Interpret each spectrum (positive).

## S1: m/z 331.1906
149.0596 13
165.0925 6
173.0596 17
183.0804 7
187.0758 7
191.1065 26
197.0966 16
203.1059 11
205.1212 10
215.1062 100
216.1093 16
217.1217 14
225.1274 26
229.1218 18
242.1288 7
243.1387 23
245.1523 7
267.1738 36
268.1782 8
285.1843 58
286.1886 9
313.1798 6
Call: Putatively carnosol (C20H26O4, [M+H]+): CC(C)c1cc2c(c(O)c1O)C13CCCC(C)(C)C1CC2OC3=O. Observed at 400 s.
Peak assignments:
m/z 149.0596 C9H9O2+
m/z 173.0596 C11H9O2+
m/z 183.0804 C13H11O+
m/z 187.0758 C12H11O2+
m/z 191.1065 C12H15O2+
m/z 197.0966 C14H13O+
m/z 203.1059 C13H15O2+
m/z 215.1062 C14H15O2+
m/z 217.1217 C14H17O2+
m/z 225.1274 C16H17O+
m/z 229.1218 C15H17O2+
m/z 243.1387 C16H19O2+ loss of C4H8O2
m/z 267.1738 C19H23O+ loss of CH2O2 + H2O
m/z 285.1843 C19H25O2+ loss of CH2O2
m/z 313.1798 C20H25O3+ loss of H2O

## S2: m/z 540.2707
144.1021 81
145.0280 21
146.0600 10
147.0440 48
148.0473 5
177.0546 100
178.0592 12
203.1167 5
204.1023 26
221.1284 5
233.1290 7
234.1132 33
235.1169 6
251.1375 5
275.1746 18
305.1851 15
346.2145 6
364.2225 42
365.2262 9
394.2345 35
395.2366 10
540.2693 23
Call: C29H38N3O7+; most likely C29H37N3O7 as [M+H]+. No structure assigned. (p = 0.97). Observed at 241 s.
Peak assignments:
m/z 144.1021 C7H14NO2+
m/z 145.0280 C9H5O2+
m/z 146.0600 C9H8NO+
m/z 147.0440 C9H7O2+
m/z 177.0546 C10H9O3+
m/z 204.1023 C12H14NO2+
m/z 221.1284 C12H17N2O2+
m/z 233.1290 C13H17N2O2+
m/z 234.1132 C13H16NO3+
m/z 364.2225 C19H30N3O4+
m/z 394.2345 C20H32N3O5+
m/z 540.2693 C29H38N3O7+ precursor

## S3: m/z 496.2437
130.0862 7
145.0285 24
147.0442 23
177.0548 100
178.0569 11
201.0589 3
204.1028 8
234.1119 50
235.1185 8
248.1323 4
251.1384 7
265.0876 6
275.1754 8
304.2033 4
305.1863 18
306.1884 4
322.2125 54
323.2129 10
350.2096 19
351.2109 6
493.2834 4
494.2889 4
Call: C27H34N3O6+; most likely C27H33N3O6 as [M+H]+. No structure assigned. (p = 0.93). Observed at 231 s.
Peak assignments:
m/z 130.0862 C6H12NO2+
m/z 145.0285 C9H5O2+
m/z 147.0442 C9H7O2+
m/z 177.0548 C10H9O3+
m/z 204.1028 C12H14NO2+
m/z 234.1119 C13H16NO3+
m/z 235.1185 C10H19O6+
m/z 251.1384 C13H19N2O3+
m/z 275.1754 C16H23N2O2+
m/z 304.2033 C17H26N3O2+
m/z 305.1863 C17H25N2O3+
m/z 322.2125 C17H28N3O3+
m/z 350.2096 C20H30O5+•
Possible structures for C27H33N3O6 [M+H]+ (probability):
COc1cc(C=CC(=O)NCCCN(CCCCN)C(=O)C=Cc2ccc(O)c(C=O)c2)ccc1O (in silico) 7%
COc1cc(C=CC(=O)N(CCCCNC=O)CCCNC(=O)C=Cc2ccc(O)cc2)ccc1O (in silico) 4%
COc1cc(C=CC(=O)N(CCCCNCCCN)C(=O)C=Cc2ccc(O)c(C=O)c2)ccc1O (in silico) 4%
not listed 85%

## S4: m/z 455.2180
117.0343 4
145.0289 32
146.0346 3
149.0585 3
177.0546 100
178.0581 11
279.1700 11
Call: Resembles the [M+H]+ spectrum of Diferuloyl putrescine (COc1cc(C=CC(=O)NCCCCNC(=O)C=Cc2ccc(O)c(OC)c2)ccc1O, m/z 441.2020); the precursor differs by +CH2. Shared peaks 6, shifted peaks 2. Formula C25H30N2O6, [M+H]+. Likely change: one more CH2 (methylated form or homolog). Treat the relationship as a lead only. Observed at 284 s.
Peak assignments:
m/z 117.0343 C8H5O+
m/z 145.0289 C9H5O2+
m/z 177.0546 C10H9O3+
m/z 279.1700 C15H23N2O3+

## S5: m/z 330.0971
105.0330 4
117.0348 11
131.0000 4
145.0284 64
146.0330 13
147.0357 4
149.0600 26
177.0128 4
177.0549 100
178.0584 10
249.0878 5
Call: The ion is C17H16NO6+. Likely class: Cinnamic acids and derivatives. (p = 1.00). Observed at 272 s.
Peak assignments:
m/z 145.0284 C9H5O2+
m/z 149.0600 C9H9O2+
m/z 177.0549 C10H9O3+

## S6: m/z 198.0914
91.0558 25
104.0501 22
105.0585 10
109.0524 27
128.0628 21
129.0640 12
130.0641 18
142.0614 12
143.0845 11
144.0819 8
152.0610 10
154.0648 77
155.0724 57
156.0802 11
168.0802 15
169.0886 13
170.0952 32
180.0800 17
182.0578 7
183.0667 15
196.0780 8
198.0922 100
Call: The ion is C13H12NO+. (p = 0.99). Observed at 339 s.
Peak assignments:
m/z 104.0501 C7H6N+ loss of C6H6O
m/z 109.0524 C6H7NO+•
m/z 128.0628 C10H8+•
m/z 144.0819 C10H10N+ loss of C3H2O
m/z 154.0648 C11H8N+ loss of C2H4O
m/z 155.0724 C11H9N+•
m/z 156.0802 C11H10N+ loss of C2H2O
m/z 168.0802 C12H10N+ loss of CH2O
m/z 169.0886 C12H11N+•
m/z 198.0922 C13H12NO+ precursor

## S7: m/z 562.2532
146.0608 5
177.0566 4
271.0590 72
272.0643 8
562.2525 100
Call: C29H37N3NaO7+; most likely C29H37N3O7 as [M+Na]+. No structure assigned. Another ion of the same compound would help confirm this. (p = 0.91). Observed at 242 s.
Peak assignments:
m/z 146.0608 C9H8NO+
m/z 562.2525 C29H37N3NaO7+ precursor

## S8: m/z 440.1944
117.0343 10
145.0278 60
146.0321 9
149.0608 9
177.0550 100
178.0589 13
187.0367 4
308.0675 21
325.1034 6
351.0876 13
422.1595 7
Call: No annotation. Observed at 316 s.

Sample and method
Source given for the study: food metagenome
Instrument: maXis
Extract: ethanol-water
Material: food
Method: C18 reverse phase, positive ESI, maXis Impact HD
Project: GFOP - Food - Plate1-26;28
